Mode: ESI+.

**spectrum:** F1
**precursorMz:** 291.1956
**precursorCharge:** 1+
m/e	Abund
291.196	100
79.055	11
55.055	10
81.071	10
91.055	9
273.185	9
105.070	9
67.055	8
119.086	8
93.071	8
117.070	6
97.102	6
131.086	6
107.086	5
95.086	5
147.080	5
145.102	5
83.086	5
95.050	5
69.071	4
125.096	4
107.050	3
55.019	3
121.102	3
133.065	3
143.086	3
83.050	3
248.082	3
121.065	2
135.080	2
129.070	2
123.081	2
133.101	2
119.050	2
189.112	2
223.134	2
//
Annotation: The ion is C18H27O3+. Energy setting: 27.5.
Fragment ions: 55.019 = C3H3O+ | 55.055 = C4H7+ | 67.055 = C5H7+ | 69.071 = C5H9+ | 79.055 = C6H7+ | 81.071 = C6H9+ | 83.050 = C5H7O+ | 83.086 = C6H11+ | 91.055 = C7H7+ | 93.071 = C7H9+ (loss of C11H18O3) | 95.050 = C6H7O+ (loss of C12H20O2) | 95.086 = C7H11+ (loss of C11H16O3) | 97.102 = C7H13+ (loss of C11H14O3) | 105.070 = C8H9+ (loss of C10H18O3) | 107.050 = C7H7O+ (loss of C11H20O2) | 107.086 = C8H11+ (loss of C10H16O3) | 117.070 = C9H9+ (loss of C9H18O3) | 119.050 = C8H7O+ (loss of C10H20O2) | 119.086 = C9H11+ (loss of C9H16O3) | 121.065 = C8H9O+ (loss of C10H18O2) | 121.102 = C9H13+ (loss of C9H14O3) | 123.081 = C8H11O+ (loss of C10H16O2) | 125.096 = C8H13O+ (loss of C10H14O2) | 129.070 = C10H9+ (loss of C8H18O3) | 131.086 = C10H11+ (loss of C8H16O3) | 133.065 = C9H9O+ (loss of C9H18O2) | 133.101 = C10H13+ (loss of C8H14O3) | 135.080 = C9H11O+ (loss of C9H16O2) | 143.086 = C11H11+ (loss of C7H16O3) | 145.102 = C11H13+ (loss of C7H14O3) | 147.080 = C10H11O+ (loss of C8H16O2) | 223.134 = C13H19O3+ (loss of C5H8) | 273.185 = C18H25O2+ (loss of H2O) | 291.196 = precursor

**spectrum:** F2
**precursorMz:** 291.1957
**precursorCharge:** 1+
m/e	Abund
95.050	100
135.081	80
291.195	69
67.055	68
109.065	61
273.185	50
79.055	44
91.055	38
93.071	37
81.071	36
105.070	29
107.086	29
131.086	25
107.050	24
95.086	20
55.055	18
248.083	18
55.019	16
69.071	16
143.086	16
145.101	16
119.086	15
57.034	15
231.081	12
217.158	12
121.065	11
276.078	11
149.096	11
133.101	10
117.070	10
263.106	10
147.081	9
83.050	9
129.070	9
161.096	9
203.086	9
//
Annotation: The ion is C18H27O3+. Energy setting: 27.5.
Fragment ions: 55.019 = C3H3O+ | 55.055 = C4H7+ | 57.034 = C3H5O+ | 67.055 = C5H7+ | 69.071 = C5H9+ | 79.055 = C6H7+ | 81.071 = C6H9+ | 83.050 = C5H7O+ | 91.055 = C7H7+ | 93.071 = C7H9+ (loss of C11H18O3) | 95.050 = C6H7O+ (loss of C12H20O2) | 95.086 = C7H11+ (loss of C11H16O3) | 105.070 = C8H9+ (loss of C10H18O3) | 107.050 = C7H7O+ (loss of C11H20O2) | 107.086 = C8H11+ (loss of C10H16O3) | 109.065 = C7H9O+ (loss of C11H18O2) | 117.070 = C9H9+ (loss of C9H18O3) | 119.086 = C9H11+ (loss of C9H16O3) | 121.065 = C8H9O+ (loss of C10H18O2) | 129.070 = C10H9+ (loss of C8H18O3) | 131.086 = C10H11+ (loss of C8H16O3) | 133.101 = C10H13+ (loss of C8H14O3) | 135.081 = C9H11O+ (loss of C9H16O2) | 143.086 = C11H11+ (loss of C7H16O3) | 145.101 = C11H13+ (loss of C7H14O3) | 147.081 = C10H11O+ (loss of C8H16O2) | 149.096 = C10H13O+ (loss of C8H14O2) | 161.096 = C11H13O+ (loss of C7H14O2) | 273.185 = C18H25O2+ (loss of H2O) | 291.195 = precursor

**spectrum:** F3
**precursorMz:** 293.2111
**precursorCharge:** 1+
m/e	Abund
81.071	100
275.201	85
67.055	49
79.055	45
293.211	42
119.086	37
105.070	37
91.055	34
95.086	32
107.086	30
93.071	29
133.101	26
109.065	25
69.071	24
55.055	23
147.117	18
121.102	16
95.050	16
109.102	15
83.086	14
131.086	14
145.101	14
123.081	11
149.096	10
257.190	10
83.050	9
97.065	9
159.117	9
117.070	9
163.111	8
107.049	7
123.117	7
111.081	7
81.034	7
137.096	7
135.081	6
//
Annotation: The ion is C18H29O3+. Class: Fatty Acyls. Energy setting: 27.5.
Fragment ions: 55.055 = C4H7+ | 67.055 = C5H7+ | 69.071 = C5H9+ | 79.055 = C6H7+ | 81.034 = C5H5O+ | 81.071 = C6H9+ | 83.050 = C5H7O+ | 83.086 = C6H11+ | 91.055 = C7H7+ | 93.071 = C7H9+ | 95.050 = C6H7O+ (loss of C12H22O2) | 95.086 = C7H11+ (loss of C11H18O3) | 97.065 = C6H9O+ (loss of C12H20O2) | 105.070 = C8H9+ (loss of C10H20O3) | 107.049 = C7H7O+ (loss of C11H22O2) | 107.086 = C8H11+ (loss of C10H18O3) | 109.065 = C7H9O+ (loss of C11H20O2) | 109.102 = C8H13+ (loss of C10H16O3) | 111.081 = C7H11O+ (loss of C11H18O2) | 117.070 = C9H9+ (loss of C9H20O3) | 119.086 = C9H11+ (loss of C9H18O3) | 121.102 = C9H13+ (loss of C9H16O3) | 123.081 = C8H11O+ (loss of C10H18O2) | 123.117 = C9H15+ (loss of C9H14O3) | 131.086 = C10H11+ (loss of C8H18O3) | 133.101 = C10H13+ (loss of C8H16O3) | 135.081 = C9H11O+ (loss of C9H18O2) | 137.096 = C9H13O+ (loss of C9H16O2) | 145.101 = C11H13+ (loss of C7H16O3) | 147.117 = C11H15+ (loss of C7H14O3) | 149.096 = C10H13O+ (loss of C8H16O2) | 159.117 = C12H15+ (loss of C6H14O3) | 163.111 = C11H15O+ (loss of C7H14O2) | 257.190 = C18H25O+ (loss of 2 H2O) | 275.201 = C18H27O2+ (loss of H2O) | 293.211 = precursor

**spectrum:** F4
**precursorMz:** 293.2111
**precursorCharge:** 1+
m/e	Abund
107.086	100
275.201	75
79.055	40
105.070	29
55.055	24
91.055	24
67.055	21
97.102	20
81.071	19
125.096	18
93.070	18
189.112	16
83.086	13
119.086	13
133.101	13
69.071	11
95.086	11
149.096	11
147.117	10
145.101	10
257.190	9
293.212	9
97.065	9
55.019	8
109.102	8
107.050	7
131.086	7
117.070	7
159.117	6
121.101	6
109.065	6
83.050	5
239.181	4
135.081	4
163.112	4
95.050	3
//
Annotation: The ion is C18H29O3+. Energy setting: 27.5.
Fragment ions: 55.019 = C3H3O+ | 55.055 = C4H7+ | 67.055 = C5H7+ | 69.071 = C5H9+ | 79.055 = C6H7+ | 81.071 = C6H9+ | 83.050 = C5H7O+ | 83.086 = C6H11+ | 91.055 = C7H7+ | 93.070 = C7H9+ | 95.086 = C7H11+ (loss of C11H18O3) | 97.065 = C6H9O+ (loss of C12H20O2) | 97.102 = C7H13+ (loss of C11H16O3) | 105.070 = C8H9+ (loss of C10H20O3) | 107.050 = C7H7O+ (loss of C11H22O2) | 107.086 = C8H11+ (loss of C10H18O3) | 109.065 = C7H9O+ (loss of C11H20O2) | 109.102 = C8H13+ (loss of C10H16O3) | 117.070 = C9H9+ (loss of C9H20O3) | 119.086 = C9H11+ (loss of C9H18O3) | 121.101 = C9H13+ (loss of C9H16O3) | 125.096 = C8H13O+ (loss of C10H16O2) | 131.086 = C10H11+ (loss of C8H18O3) | 133.101 = C10H13+ (loss of C8H16O3) | 135.081 = C9H11O+ (loss of C9H18O2) | 145.101 = C11H13+ (loss of C7H16O3) | 147.117 = C11H15+ (loss of C7H14O3) | 149.096 = C10H13O+ (loss of C8H16O2) | 159.117 = C12H15+ (loss of C6H14O3) | 163.112 = C11H15O+ (loss of C7H14O2) | 257.190 = C18H25O+ (loss of 2 H2O) | 275.201 = C18H27O2+ (loss of H2O) | 293.212 = precursor

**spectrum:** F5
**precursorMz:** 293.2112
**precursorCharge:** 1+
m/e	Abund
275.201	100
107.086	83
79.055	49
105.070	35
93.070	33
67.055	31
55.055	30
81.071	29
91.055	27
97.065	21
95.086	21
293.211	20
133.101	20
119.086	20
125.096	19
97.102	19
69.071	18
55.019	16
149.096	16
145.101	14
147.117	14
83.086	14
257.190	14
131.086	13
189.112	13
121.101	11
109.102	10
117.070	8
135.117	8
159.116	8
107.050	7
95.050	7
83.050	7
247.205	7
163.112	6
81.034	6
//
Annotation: The ion is C18H29O3+. Class: Fatty Acyls. Energy setting: 27.5.
Fragment ions: 55.019 = C3H3O+ | 55.055 = C4H7+ | 67.055 = C5H7+ | 69.071 = C5H9+ | 79.055 = C6H7+ | 81.034 = C5H5O+ | 81.071 = C6H9+ | 83.050 = C5H7O+ | 83.086 = C6H11+ | 91.055 = C7H7+ | 93.070 = C7H9+ | 95.050 = C6H7O+ (loss of C12H22O2) | 95.086 = C7H11+ (loss of C11H18O3) | 97.065 = C6H9O+ (loss of C12H20O2) | 97.102 = C7H13+ (loss of C11H16O3) | 105.070 = C8H9+ (loss of C10H20O3) | 107.050 = C7H7O+ (loss of C11H22O2) | 107.086 = C8H11+ (loss of C10H18O3) | 109.102 = C8H13+ (loss of C10H16O3) | 117.070 = C9H9+ (loss of C9H20O3) | 119.086 = C9H11+ (loss of C9H18O3) | 121.101 = C9H13+ (loss of C9H16O3) | 125.096 = C8H13O+ (loss of C10H16O2) | 131.086 = C10H11+ (loss of C8H18O3) | 133.101 = C10H13+ (loss of C8H16O3) | 135.117 = C10H15+ (loss of C8H14O3) | 145.101 = C11H13+ (loss of C7H16O3) | 147.117 = C11H15+ (loss of C7H14O3) | 149.096 = C10H13O+ (loss of C8H16O2) | 159.116 = C12H15+ (loss of C6H14O3) | 163.112 = C11H15O+ (loss of C7H14O2) | 257.190 = C18H25O+ (loss of 2 H2O) | 275.201 = C18H27O2+ (loss of H2O) | 293.211 = precursor

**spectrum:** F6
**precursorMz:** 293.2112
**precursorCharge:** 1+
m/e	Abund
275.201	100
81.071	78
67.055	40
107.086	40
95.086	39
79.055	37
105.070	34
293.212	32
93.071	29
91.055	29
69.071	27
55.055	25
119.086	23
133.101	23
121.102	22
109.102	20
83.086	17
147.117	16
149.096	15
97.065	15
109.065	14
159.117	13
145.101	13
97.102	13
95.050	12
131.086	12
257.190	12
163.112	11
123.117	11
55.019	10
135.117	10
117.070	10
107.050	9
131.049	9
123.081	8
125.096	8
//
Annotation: The ion is C18H29O3+. Class: Fatty Acyls. Energy setting: 27.5.
Fragment ions: 55.019 = C3H3O+ | 55.055 = C4H7+ | 67.055 = C5H7+ | 69.071 = C5H9+ | 79.055 = C6H7+ | 81.071 = C6H9+ | 83.086 = C6H11+ | 91.055 = C7H7+ | 93.071 = C7H9+ | 95.050 = C6H7O+ (loss of C12H22O2) | 95.086 = C7H11+ (loss of C11H18O3) | 97.065 = C6H9O+ (loss of C12H20O2) | 97.102 = C7H13+ (loss of C11H16O3) | 105.070 = C8H9+ (loss of C10H20O3) | 107.050 = C7H7O+ (loss of C11H22O2) | 107.086 = C8H11+ (loss of C10H18O3) | 109.065 = C7H9O+ (loss of C11H20O2) | 109.102 = C8H13+ (loss of C10H16O3) | 117.070 = C9H9+ (loss of C9H20O3) | 119.086 = C9H11+ (loss of C9H18O3) | 121.102 = C9H13+ (loss of C9H16O3) | 123.081 = C8H11O+ (loss of C10H18O2) | 123.117 = C9H15+ (loss of C9H14O3) | 125.096 = C8H13O+ (loss of C10H16O2) | 131.049 = C9H7O+ (loss of C9H22O2) | 131.086 = C10H11+ (loss of C8H18O3) | 133.101 = C10H13+ (loss of C8H16O3) | 135.117 = C10H15+ (loss of C8H14O3) | 145.101 = C11H13+ (loss of C7H16O3) | 147.117 = C11H15+ (loss of C7H14O3) | 149.096 = C10H13O+ (loss of C8H16O2) | 159.117 = C12H15+ (loss of C6H14O3) | 163.112 = C11H15O+ (loss of C7H14O2) | 257.190 = C18H25O+ (loss of 2 H2O) | 275.201 = C18H27O2+ (loss of H2O) | 293.212 = precursor

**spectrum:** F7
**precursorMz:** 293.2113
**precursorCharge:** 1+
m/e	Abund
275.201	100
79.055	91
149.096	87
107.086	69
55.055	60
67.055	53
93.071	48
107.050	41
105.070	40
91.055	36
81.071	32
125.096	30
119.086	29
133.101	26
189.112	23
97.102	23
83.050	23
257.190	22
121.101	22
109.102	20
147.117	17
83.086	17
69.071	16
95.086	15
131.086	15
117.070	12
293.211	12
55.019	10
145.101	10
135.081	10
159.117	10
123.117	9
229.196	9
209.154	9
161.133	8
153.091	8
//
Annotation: The ion is C18H29O3+. Class: Fatty Acyls. Energy setting: 27.5.
Fragment ions: 55.019 = C3H3O+ | 55.055 = C4H7+ | 67.055 = C5H7+ | 69.071 = C5H9+ | 79.055 = C6H7+ | 81.071 = C6H9+ | 83.050 = C5H7O+ | 83.086 = C6H11+ | 91.055 = C7H7+ | 93.071 = C7H9+ | 95.086 = C7H11+ (loss of C11H18O3) | 97.102 = C7H13+ (loss of C11H16O3) | 105.070 = C8H9+ (loss of C10H20O3) | 107.050 = C7H7O+ (loss of C11H22O2) | 107.086 = C8H11+ (loss of C10H18O3) | 109.102 = C8H13+ (loss of C10H16O3) | 117.070 = C9H9+ (loss of C9H20O3) | 119.086 = C9H11+ (loss of C9H18O3) | 121.101 = C9H13+ (loss of C9H16O3) | 123.117 = C9H15+ (loss of C9H14O3) | 125.096 = C8H13O+ (loss of C10H16O2) | 131.086 = C10H11+ (loss of C8H18O3) | 133.101 = C10H13+ (loss of C8H16O3) | 135.081 = C9H11O+ (loss of C9H18O2) | 145.101 = C11H13+ (loss of C7H16O3) | 147.117 = C11H15+ (loss of C7H14O3) | 149.096 = C10H13O+ (loss of C8H16O2) | 153.091 = C9H13O2+ (loss of C9H16O) | 159.117 = C12H15+ (loss of C6H14O3) | 161.133 = C12H17+ (loss of C6H12O3) | 209.154 = C13H21O2+ (loss of C5H8O) | 229.196 = C17H25+ (loss of CH2O2 + H2O) | 257.190 = C18H25O+ (loss of 2 H2O) | 275.201 = C18H27O2+ (loss of H2O) | 293.211 = precursor

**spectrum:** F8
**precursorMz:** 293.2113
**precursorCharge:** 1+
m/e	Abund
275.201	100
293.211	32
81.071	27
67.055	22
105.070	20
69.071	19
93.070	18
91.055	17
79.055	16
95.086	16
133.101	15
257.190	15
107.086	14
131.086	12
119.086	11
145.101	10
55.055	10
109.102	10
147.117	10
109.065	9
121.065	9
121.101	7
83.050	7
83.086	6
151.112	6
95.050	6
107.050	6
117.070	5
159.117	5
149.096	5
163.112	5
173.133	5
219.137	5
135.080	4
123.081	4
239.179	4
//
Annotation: C18H29O3+; most likely C18H28O3 as [M+H]+. No structure assigned. Class: Fatty Acyls. Energy setting: 27.5.
Fragment ions: 55.055 = C4H7+ | 67.055 = C5H7+ | 69.071 = C5H9+ | 79.055 = C6H7+ | 81.071 = C6H9+ | 83.050 = C5H7O+ | 83.086 = C6H11+ | 91.055 = C7H7+ | 93.070 = C7H9+ | 95.050 = C6H7O+ (loss of C12H22O2) | 95.086 = C7H11+ (loss of C11H18O3) | 105.070 = C8H9+ (loss of C10H20O3) | 107.050 = C7H7O+ (loss of C11H22O2) | 107.086 = C8H11+ (loss of C10H18O3) | 109.065 = C7H9O+ (loss of C11H20O2) | 109.102 = C8H13+ (loss of C10H16O3) | 117.070 = C9H9+ (loss of C9H20O3) | 119.086 = C9H11+ (loss of C9H18O3) | 121.065 = C8H9O+ (loss of C10H20O2) | 121.101 = C9H13+ (loss of C9H16O3) | 123.081 = C8H11O+ (loss of C10H18O2) | 131.086 = C10H11+ (loss of C8H18O3) | 133.101 = C10H13+ (loss of C8H16O3) | 135.080 = C9H11O+ (loss of C9H18O2) | 145.101 = C11H13+ (loss of C7H16O3) | 147.117 = C11H15+ (loss of C7H14O3) | 149.096 = C10H13O+ (loss of C8H16O2) | 151.112 = C10H15O+ (loss of C8H14O2) | 159.117 = C12H15+ (loss of C6H14O3) | 163.112 = C11H15O+ (loss of C7H14O2) | 173.133 = C13H17+ (loss of C5H12O3) | 257.190 = C18H25O+ (loss of 2 H2O) | 275.201 = C18H27O2+ (loss of H2O) | 293.211 = precursor

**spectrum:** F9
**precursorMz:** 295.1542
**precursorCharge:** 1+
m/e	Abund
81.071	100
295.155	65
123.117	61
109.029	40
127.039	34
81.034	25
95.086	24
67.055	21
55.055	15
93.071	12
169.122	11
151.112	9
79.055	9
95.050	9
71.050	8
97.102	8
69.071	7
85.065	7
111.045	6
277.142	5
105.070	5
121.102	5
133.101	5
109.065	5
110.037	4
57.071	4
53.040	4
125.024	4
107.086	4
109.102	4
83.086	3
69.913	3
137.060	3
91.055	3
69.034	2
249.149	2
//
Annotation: C16H23O5+; most likely C16H22O5 as [M+H]+. No structure assigned. Energy setting: 27.5.
Fragment ions: 55.055 = C4H7+ | 57.071 = C4H9+ | 67.055 = C5H7+ | 69.071 = C5H9+ | 71.050 = C4H7O+ | 79.055 = C6H7+ | 81.034 = C5H5O+ | 81.071 = C6H9+ | 85.065 = C5H9O+ | 93.071 = C7H9+ | 95.050 = C6H7O+ | 95.086 = C7H11+ | 97.102 = C7H13+ (loss of C9H10O5) | 105.070 = C8H9+ (loss of C8H14O5) | 109.029 = C6H5O2+ (loss of C10H18O3) | 109.065 = C7H9O+ (loss of C9H14O4) | 111.045 = C6H7O2+ (loss of C10H16O3) | 121.102 = C9H13+ (loss of C7H10O5) | 123.117 = C9H15+ (loss of C7H8O5) | 127.039 = C6H7O3+ (loss of C10H16O2) | 133.101 = C10H13+ (loss of C6H10O5) | 151.112 = C10H15O+ (loss of C6H8O4) | 169.122 = C10H17O2+ (loss of C6H6O3) | 295.155 = precursor

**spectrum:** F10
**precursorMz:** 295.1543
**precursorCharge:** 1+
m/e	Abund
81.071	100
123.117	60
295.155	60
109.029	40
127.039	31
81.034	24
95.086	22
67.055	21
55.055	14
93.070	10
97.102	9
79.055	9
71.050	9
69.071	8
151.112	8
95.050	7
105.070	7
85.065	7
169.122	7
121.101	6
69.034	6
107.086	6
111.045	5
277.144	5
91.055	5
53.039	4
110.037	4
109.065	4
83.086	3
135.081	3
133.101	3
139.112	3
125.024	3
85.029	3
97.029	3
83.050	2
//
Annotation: C16H23O5+; most likely C16H22O5 as [M+H]+. No structure assigned. Energy setting: 27.5.
Fragment ions: 53.039 = C4H5+ | 55.055 = C4H7+ | 67.055 = C5H7+ | 69.034 = C4H5O+ | 69.071 = C5H9+ | 71.050 = C4H7O+ | 79.055 = C6H7+ | 81.034 = C5H5O+ | 81.071 = C6H9+ | 85.065 = C5H9O+ | 91.055 = C7H7+ | 93.070 = C7H9+ | 95.050 = C6H7O+ | 95.086 = C7H11+ | 97.102 = C7H13+ (loss of C9H10O5) | 105.070 = C8H9+ (loss of C8H14O5) | 107.086 = C8H11+ (loss of C8H12O5) | 109.029 = C6H5O2+ (loss of C10H18O3) | 111.045 = C6H7O2+ (loss of C10H16O3) | 121.101 = C9H13+ (loss of C7H10O5) | 123.117 = C9H15+ (loss of C7H8O5) | 127.039 = C6H7O3+ (loss of C10H16O2) | 151.112 = C10H15O+ (loss of C6H8O4) | 169.122 = C10H17O2+ (loss of C6H6O3) | 277.144 = C16H21O4+ (loss of H2O) | 295.155 = precursor

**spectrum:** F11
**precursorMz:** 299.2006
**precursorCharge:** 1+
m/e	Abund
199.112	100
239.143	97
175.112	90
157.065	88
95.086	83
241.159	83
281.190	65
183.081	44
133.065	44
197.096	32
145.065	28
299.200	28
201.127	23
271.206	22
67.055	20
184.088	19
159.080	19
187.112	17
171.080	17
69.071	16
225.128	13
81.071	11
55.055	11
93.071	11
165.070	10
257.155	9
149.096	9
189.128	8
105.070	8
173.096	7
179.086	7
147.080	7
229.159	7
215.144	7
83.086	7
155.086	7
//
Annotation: The ion is C20H27O2+. Energy setting: 27.5.
Fragment ions: 55.055 = C4H7+ | 67.055 = C5H7+ | 69.071 = C5H9+ | 81.071 = C6H9+ | 83.086 = C6H11+ | 93.071 = C7H9+ | 95.086 = C7H11+ | 105.070 = C8H9+ (loss of C12H18O2) | 133.065 = C9H9O+ (loss of C11H18O) | 145.065 = C10H9O+ (loss of C10H18O) | 147.080 = C10H11O+ (loss of C10H16O) | 149.096 = C10H13O+ (loss of C10H14O) | 155.086 = C12H11+ (loss of C8H16O2) | 157.065 = C11H9O+ (loss of C9H18O) | 159.080 = C11H11O+ (loss of C9H16O) | 171.080 = C12H11O+ (loss of C8H16O) | 173.096 = C12H13O+ (loss of C8H14O) | 175.112 = C12H15O+ (loss of C8H12O) | 183.081 = C13H11O+ (loss of C7H16O) | 184.088 = C13H12O+• | 187.112 = C13H15O+ (loss of C7H12O) | 189.128 = C13H17O+ (loss of C7H10O) | 197.096 = C14H13O+ (loss of C6H14O) | 199.112 = C14H15O+ (loss of C6H12O) | 201.127 = C14H17O+ (loss of C6H10O) | 215.144 = C15H19O+ (loss of C5H8O) | 225.128 = C16H17O+ (loss of C4H10O) | 229.159 = C16H21O+ (loss of C4H6O) | 239.143 = C17H19O+ (loss of C3H8O) | 241.159 = C17H21O+ (loss of C3H6O) | 257.155 = C17H21O2+ (loss of C3H6) | 271.206 = C19H27O+ (loss of CO) | 281.190 = C20H25O+ (loss of H2O) | 299.200 = precursor

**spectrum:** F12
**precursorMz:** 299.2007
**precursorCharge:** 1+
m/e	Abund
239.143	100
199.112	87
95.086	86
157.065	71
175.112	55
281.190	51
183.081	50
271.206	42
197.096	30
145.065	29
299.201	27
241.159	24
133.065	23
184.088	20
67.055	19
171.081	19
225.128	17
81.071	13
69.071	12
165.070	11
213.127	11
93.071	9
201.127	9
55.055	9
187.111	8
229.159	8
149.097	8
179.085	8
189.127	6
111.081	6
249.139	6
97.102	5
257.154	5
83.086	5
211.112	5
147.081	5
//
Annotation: The ion is C20H27O2+. Energy setting: 27.5.
Fragment ions: 55.055 = C4H7+ | 67.055 = C5H7+ | 69.071 = C5H9+ | 81.071 = C6H9+ | 83.086 = C6H11+ | 93.071 = C7H9+ | 95.086 = C7H11+ | 97.102 = C7H13+ | 111.081 = C7H11O+ (loss of C13H16O) | 133.065 = C9H9O+ (loss of C11H18O) | 145.065 = C10H9O+ (loss of C10H18O) | 147.081 = C10H11O+ (loss of C10H16O) | 149.097 = C10H13O+ (loss of C10H14O) | 157.065 = C11H9O+ (loss of C9H18O) | 171.081 = C12H11O+ (loss of C8H16O) | 175.112 = C12H15O+ (loss of C8H12O) | 183.081 = C13H11O+ (loss of C7H16O) | 184.088 = C13H12O+• | 187.111 = C13H15O+ (loss of C7H12O) | 189.127 = C13H17O+ (loss of C7H10O) | 197.096 = C14H13O+ (loss of C6H14O) | 199.112 = C14H15O+ (loss of C6H12O) | 201.127 = C14H17O+ (loss of C6H10O) | 211.112 = C15H15O+ (loss of C5H12O) | 213.127 = C15H17O+ (loss of C5H10O) | 225.128 = C16H17O+ (loss of C4H10O) | 229.159 = C16H21O+ (loss of C4H6O) | 239.143 = C17H19O+ (loss of C3H8O) | 241.159 = C17H21O+ (loss of C3H6O) | 257.154 = C17H21O2+ (loss of C3H6) | 271.206 = C19H27O+ (loss of CO) | 281.190 = C20H25O+ (loss of H2O) | 299.201 = precursor

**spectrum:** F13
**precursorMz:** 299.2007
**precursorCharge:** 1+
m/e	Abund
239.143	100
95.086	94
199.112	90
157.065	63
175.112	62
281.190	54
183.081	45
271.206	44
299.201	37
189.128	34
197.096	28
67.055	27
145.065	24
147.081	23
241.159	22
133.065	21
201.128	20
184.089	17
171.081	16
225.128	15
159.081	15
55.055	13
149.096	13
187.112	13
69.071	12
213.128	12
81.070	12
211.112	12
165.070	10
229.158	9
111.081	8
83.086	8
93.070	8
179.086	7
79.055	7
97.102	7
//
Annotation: The ion is C20H27O2+. Energy setting: 27.5.
Fragment ions: 55.055 = C4H7+ | 67.055 = C5H7+ | 69.071 = C5H9+ | 79.055 = C6H7+ | 81.070 = C6H9+ | 83.086 = C6H11+ | 93.070 = C7H9+ | 95.086 = C7H11+ | 97.102 = C7H13+ | 111.081 = C7H11O+ (loss of C13H16O) | 133.065 = C9H9O+ (loss of C11H18O) | 145.065 = C10H9O+ (loss of C10H18O) | 147.081 = C10H11O+ (loss of C10H16O) | 149.096 = C10H13O+ (loss of C10H14O) | 157.065 = C11H9O+ (loss of C9H18O) | 159.081 = C11H11O+ (loss of C9H16O) | 171.081 = C12H11O+ (loss of C8H16O) | 175.112 = C12H15O+ (loss of C8H12O) | 183.081 = C13H11O+ (loss of C7H16O) | 184.089 = C13H12O+• | 187.112 = C13H15O+ (loss of C7H12O) | 189.128 = C13H17O+ (loss of C7H10O) | 197.096 = C14H13O+ (loss of C6H14O) | 199.112 = C14H15O+ (loss of C6H12O) | 201.128 = C14H17O+ (loss of C6H10O) | 211.112 = C15H15O+ (loss of C5H12O) | 213.128 = C15H17O+ (loss of C5H10O) | 225.128 = C16H17O+ (loss of C4H10O) | 239.143 = C17H19O+ (loss of C3H8O) | 241.159 = C17H21O+ (loss of C3H6O) | 271.206 = C19H27O+ (loss of CO) | 281.190 = C20H25O+ (loss of H2O) | 299.201 = precursor

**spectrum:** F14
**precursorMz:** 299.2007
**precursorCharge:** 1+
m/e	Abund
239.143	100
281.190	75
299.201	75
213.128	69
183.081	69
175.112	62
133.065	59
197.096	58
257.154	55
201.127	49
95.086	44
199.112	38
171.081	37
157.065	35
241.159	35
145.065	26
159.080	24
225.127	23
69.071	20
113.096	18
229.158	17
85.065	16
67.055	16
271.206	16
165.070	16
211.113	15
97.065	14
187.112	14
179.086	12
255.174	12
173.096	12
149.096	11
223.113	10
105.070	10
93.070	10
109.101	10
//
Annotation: The ion is C20H27O2+. Energy setting: 27.5.
Fragment ions: 67.055 = C5H7+ | 69.071 = C5H9+ | 85.065 = C5H9O+ | 93.070 = C7H9+ | 95.086 = C7H11+ | 97.065 = C6H9O+ | 105.070 = C8H9+ (loss of C12H18O2) | 109.101 = C8H13+ (loss of C12H14O2) | 113.096 = C7H13O+ (loss of C13H14O) | 133.065 = C9H9O+ (loss of C11H18O) | 145.065 = C10H9O+ (loss of C10H18O) | 149.096 = C10H13O+ (loss of C10H14O) | 157.065 = C11H9O+ (loss of C9H18O) | 159.080 = C11H11O+ (loss of C9H16O) | 171.081 = C12H11O+ (loss of C8H16O) | 173.096 = C12H13O+ (loss of C8H14O) | 175.112 = C12H15O+ (loss of C8H12O) | 183.081 = C13H11O+ (loss of C7H16O) | 187.112 = C13H15O+ (loss of C7H12O) | 197.096 = C14H13O+ (loss of C6H14O) | 199.112 = C14H15O+ (loss of C6H12O) | 201.127 = C14H17O+ (loss of C6H10O) | 211.113 = C15H15O+ (loss of C5H12O) | 213.128 = C15H17O+ (loss of C5H10O) | 225.127 = C16H17O+ (loss of C4H10O) | 229.158 = C16H21O+ (loss of C4H6O) | 239.143 = C17H19O+ (loss of C3H8O) | 241.159 = C17H21O+ (loss of C3H6O) | 255.174 = C18H23O+ (loss of C2H4O) | 257.154 = C17H21O2+ (loss of C3H6) | 271.206 = C19H27O+ (loss of CO) | 281.190 = C20H25O+ (loss of H2O) | 299.201 = precursor

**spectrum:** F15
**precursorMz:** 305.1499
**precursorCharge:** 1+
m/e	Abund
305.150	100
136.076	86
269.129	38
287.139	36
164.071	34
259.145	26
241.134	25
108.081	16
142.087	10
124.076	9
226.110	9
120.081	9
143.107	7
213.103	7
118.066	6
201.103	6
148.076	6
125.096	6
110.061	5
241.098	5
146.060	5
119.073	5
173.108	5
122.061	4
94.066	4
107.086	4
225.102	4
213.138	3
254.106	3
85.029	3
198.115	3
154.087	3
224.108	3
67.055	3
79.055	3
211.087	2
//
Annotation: C16H21N2O4+; most likely C16H20N2O4 as [M+H]+. No structure assigned. Energy setting: 27.5.
Fragment ions: 94.066 = C6H8N+ | 107.086 = C8H11+ (loss of C8H10N2O4) | 108.081 = C7H10N+ (loss of C9H11NO4) | 110.061 = C6H8NO+ (loss of C10H13NO3) | 118.066 = C8H8N+ (loss of C8H13NO4) | 120.081 = C8H10N+ (loss of C8H11NO4) | 122.061 = C7H8NO+ (loss of C9H13NO3) | 124.076 = C7H10NO+ (loss of C9H11NO3) | 125.096 = C8H13O+ (loss of C8H8N2O3) | 136.076 = C8H10NO+ (loss of C8H11NO3) | 142.087 = C7H12NO2+ (loss of C9H9NO2) | 143.107 = C8H15O2+ (loss of C8H6N2O2) | 146.060 = C9H8NO+ (loss of C7H13NO3) | 148.076 = C9H10NO+ (loss of C7H11NO3) | 164.071 = C9H10NO2+ (loss of C7H11NO2) | 173.108 = C11H13N2+ (loss of C5H8O4) | 201.103 = C12H13N2O+ (loss of C4H8O3) | 213.103 = C13H13N2O+ (loss of C3H8O3) | 225.102 = C14H13N2O+ (loss of C2H8O3) | 226.110 = C14H14N2O+• | 241.098 = C14H13N2O2+ (loss of C2H8O2) | 241.134 = C15H17N2O+ (loss of CH2O2 + H2O) | 259.145 = C15H19N2O2+ (loss of CH2O2) | 269.129 = C16H17N2O2+ (loss of 2 H2O) | 287.139 = C16H19N2O3+ (loss of H2O) | 305.150 = precursor

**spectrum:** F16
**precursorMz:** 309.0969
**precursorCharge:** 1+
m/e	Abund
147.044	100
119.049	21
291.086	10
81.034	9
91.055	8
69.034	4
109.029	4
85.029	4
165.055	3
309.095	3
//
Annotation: The ion is C15H17O7+. Class: Cinnamic acids and derivatives. Energy setting: 27.5.
Fragment ions: 81.034 = C5H5O+ | 91.055 = C7H7+ | 119.049 = C8H7O+ (loss of C7H10O6) | 147.044 = C9H7O2+ (loss of C6H10O5) | 291.086 = C15H15O6+ (loss of H2O) | 309.095 = precursor

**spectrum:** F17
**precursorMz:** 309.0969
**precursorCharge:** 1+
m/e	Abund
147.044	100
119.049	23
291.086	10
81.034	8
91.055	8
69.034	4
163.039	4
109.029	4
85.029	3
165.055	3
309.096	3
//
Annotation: The ion is C15H17O7+. Class: Cinnamic acids and derivatives. Energy setting: 27.5.
Fragment ions: 69.034 = C4H5O+ | 81.034 = C5H5O+ | 91.055 = C7H7+ | 119.049 = C8H7O+ (loss of C7H10O6) | 147.044 = C9H7O2+ (loss of C6H10O5) | 291.086 = C15H15O6+ (loss of H2O) | 309.096 = precursor

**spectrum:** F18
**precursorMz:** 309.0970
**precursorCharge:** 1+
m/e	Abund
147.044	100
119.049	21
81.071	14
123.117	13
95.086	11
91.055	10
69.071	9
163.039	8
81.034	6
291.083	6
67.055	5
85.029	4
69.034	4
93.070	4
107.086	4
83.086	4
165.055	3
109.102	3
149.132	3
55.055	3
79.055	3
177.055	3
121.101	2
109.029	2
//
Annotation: The ion is C15H17O7+. Class: Cinnamic acids and derivatives. Energy setting: 27.5.
Fragment ions: 67.055 = C5H7+ | 69.034 = C4H5O+ | 69.071 = C5H9+ | 81.034 = C5H5O+ | 81.071 = C6H9+ | 85.029 = C4H5O2+ | 91.055 = C7H7+ | 95.086 = C7H11+ | 119.049 = C8H7O+ (loss of C7H10O6) | 147.044 = C9H7O2+ (loss of C6H10O5) | 163.039 = C9H7O3+ (loss of C6H10O4)

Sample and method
Study organism: Forsythia viridissima
Acquired on: Q Exactive
Dataset: Reference metabolome of Forsythia viridissima, several tissues, redundant spectra removed
